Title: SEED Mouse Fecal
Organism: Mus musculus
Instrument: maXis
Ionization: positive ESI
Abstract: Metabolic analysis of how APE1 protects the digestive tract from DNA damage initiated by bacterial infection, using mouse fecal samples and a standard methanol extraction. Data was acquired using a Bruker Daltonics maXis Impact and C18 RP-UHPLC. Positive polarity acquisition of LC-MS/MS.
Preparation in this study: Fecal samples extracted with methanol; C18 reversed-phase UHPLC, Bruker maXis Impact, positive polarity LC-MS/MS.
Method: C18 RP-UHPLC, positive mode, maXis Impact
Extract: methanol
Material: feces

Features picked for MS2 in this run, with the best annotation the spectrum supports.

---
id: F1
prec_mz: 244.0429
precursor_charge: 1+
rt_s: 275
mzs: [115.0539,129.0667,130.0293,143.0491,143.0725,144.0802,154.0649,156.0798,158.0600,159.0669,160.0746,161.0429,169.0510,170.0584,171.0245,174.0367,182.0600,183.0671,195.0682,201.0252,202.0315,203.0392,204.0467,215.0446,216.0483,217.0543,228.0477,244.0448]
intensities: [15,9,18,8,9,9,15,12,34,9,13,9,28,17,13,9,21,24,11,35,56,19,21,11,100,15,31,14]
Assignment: Formula only (level 4): ion C13H10NO2S+; adduct uncertain.
Peak assignments: m/z 244.0448 C13H10NO2S+ precursor; m/z 216.0483 C12H10NOS+ loss of CO; m/z 203.0392 C11H9NOS+•; m/z 202.0315 C11H8NOS+ loss of C2H2O; m/z 201.0252 C11H7NOS+•; m/z 195.0682 C13H9NO+•; m/z 183.0671 C12H9NO+•; m/z 182.0600 C12H8NO+ loss of CH2OS; m/z 174.0367 C10H8NS+ loss of C3H2O2; m/z 169.0510 C11H7NO+•; m/z 161.0429 C10H9S+ loss of C3HNO2; m/z 158.0600 C10H8NO+ loss of C3H2OS; m/z 156.0798 C11H10N+ loss of C2O2S; m/z 154.0649 C11H8N+ loss of C2H2O2S; m/z 144.0802 C10H10N+ loss of C3O2S; m/z 143.0491 C10H7O+; m/z 115.0539 C9H7+

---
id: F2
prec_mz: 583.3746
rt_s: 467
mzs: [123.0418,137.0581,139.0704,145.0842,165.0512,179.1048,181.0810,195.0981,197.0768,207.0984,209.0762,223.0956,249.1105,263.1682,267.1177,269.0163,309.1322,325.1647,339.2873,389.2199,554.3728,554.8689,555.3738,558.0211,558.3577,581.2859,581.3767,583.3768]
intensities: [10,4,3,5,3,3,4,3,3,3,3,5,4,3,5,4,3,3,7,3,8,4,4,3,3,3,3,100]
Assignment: Unknown.
